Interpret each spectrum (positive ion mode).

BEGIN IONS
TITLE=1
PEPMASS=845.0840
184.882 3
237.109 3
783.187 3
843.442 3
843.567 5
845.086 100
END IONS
No confident match or formula. Eluted at 10.1 min.

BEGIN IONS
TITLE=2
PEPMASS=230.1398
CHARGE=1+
82.065 6 C5H8N+
107.060 38 C6H7N2+
116.953 6
118.967 16
124.086 79 C6H10N3+
125.091 6
132.946 6
148.087 47 C8H10N3+
149.083 44 C7H9N4+
172.088 10 C10H10N3+
189.115 20
190.110 4
213.109 5
230.140 100 precursor
END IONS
Composition C12H16N5+; not identified further. Class: Diazines. Estimated probability 1.00. Eluted at 12.3 min.

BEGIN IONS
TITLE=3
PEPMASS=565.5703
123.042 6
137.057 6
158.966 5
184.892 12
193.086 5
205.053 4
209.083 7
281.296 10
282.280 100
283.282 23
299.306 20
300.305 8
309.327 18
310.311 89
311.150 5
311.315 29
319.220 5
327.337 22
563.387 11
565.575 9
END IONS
Unassigned. Eluted at 10.0 min.

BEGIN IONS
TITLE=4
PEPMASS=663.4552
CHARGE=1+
158.963 4
226.952 3
383.142 7 C22H24O4P+
439.202 31 C26H32O4P+
440.209 8
495.265 100
496.270 35
551.330 59 C34H48O4P+
552.334 21
553.333 4
607.390 30 C38H56O4P+
608.394 13
609.390 3
663.458 14 precursor
END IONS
Putatively Tris(2,4-di-tert-butylphenyl)phosphate (C42H63O4P, [M+H]+): CC(C)(C)c1ccc(OP(=O)(Oc2ccc(C(C)(C)C)cc2C(C)(C)C)Oc2ccc(C(C)(C)C)cc2C(C)(C)C)c(C(C)(C)C)c1. Class: Organic acids and derivatives > Organic phosphoric acids and derivatives. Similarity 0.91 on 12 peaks. Eluted at 11.4 min.

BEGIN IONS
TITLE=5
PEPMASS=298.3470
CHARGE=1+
156.176 2
158.191 17 C10H24N+
159.194 3
184.207 1 C12H26N+
186.222 16 C12H28N+
187.226 1
298.347 100 precursor
END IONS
Composition C20H44N+; not identified further. Class: Organonitrogen compounds. Estimated probability 1.00. Eluted at 6.8 min.

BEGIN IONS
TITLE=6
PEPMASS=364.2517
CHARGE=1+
81.070 8 C6H9+
83.086 7 C6H11+
95.086 24 C7H11+
97.102 3 C7H13+
108.012 9 C2H6NO2S+
109.101 13 C8H13+
123.117 9 C9H15+
126.022 100 C2H8NO3S+
127.021 3 C6H7OS+
137.133 3
END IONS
Neutral formula C18H37NO4S ([M+H]+); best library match Tau-C16:0, SMILES CCCCCCCCCCCCCCCC(=O)NCCS(=O)(=O)O. Chain isomers are possible. Class: Fatty Acyls. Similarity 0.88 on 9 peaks. Eluted at 6.8 min.

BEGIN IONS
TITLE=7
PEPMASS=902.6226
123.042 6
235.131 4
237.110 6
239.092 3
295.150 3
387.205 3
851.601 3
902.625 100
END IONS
Unassigned. Eluted at 10.5 min.

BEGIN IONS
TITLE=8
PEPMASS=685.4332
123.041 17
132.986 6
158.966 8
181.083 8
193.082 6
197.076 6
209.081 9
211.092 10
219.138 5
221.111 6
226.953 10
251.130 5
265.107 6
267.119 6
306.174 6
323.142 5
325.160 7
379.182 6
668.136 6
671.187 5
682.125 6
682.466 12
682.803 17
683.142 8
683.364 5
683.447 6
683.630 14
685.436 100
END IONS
No annotation. Eluted at 11.3 min.

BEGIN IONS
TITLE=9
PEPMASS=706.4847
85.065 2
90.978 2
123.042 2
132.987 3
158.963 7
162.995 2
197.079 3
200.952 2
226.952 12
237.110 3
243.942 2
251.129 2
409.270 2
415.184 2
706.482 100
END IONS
No annotation. Eluted at 11.8 min.

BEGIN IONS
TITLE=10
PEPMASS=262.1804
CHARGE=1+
91.055 5 C7H7+
95.084 3
105.070 7 C8H9+
107.050 5
119.051 3
119.087 7
121.065 8 C8H9O+
122.060 5 C7H8NO+
123.044 9 C7H7O2+
124.088 3
133.065 12 C9H9O+
133.102 4 C10H13+
138.100 3
143.087 4
146.072 7 C10H10O+•
147.082 16
148.085 6
149.060 12 C9H9O2+
149.096 3 C10H13O+
161.096 23 C11H13O+
162.099 5
164.107 11 C10H14NO+
165.097 5
171.079 3
178.131 3
179.106 10 C11H15O2+
189.092 22 C12H13O2+
204.107 3
205.122 3 C13H17O2+
206.119 11 C12H16NO2+
217.162 3
219.124 4
220.134 3 C13H18NO2+
220.170 16 C14H22NO+
245.154 12 C16H21O2+
262.180 100 precursor
END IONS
Composition C16H24NO2+; not identified further. Estimated probability 0.98. Eluted at 12.2 min.

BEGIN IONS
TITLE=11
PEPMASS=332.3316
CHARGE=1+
91.055 84 C7H7+
92.058 9
240.269 100 C16H34N+
241.271 15
332.332 76 precursor
END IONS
[M]+ of C23H42N: Benzyl-dimethyl-tetradecylammonium, CCCCCCCCCCCCCC[N+](C)(C)Cc1ccccc1, or an isomer much like it. Class: Benzene and substituted derivatives. Estimated probability 0.97. Eluted at 7.1 min.
Candidates for C23H42N [M]+, with the chance of each: Benzyl-dimethyl-tetradecylammonium, CCCCCCCCCCCCCC[N+](C)(C)Cc1ccccc1 0.97; none of these 0.03

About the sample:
Source: Acinonyx jubatus
Mass spectrometer: maXis
Run details: treatment: original diet (Special Beef); material: feces; method: C18 positive ESI maXis; health: healthy
Study: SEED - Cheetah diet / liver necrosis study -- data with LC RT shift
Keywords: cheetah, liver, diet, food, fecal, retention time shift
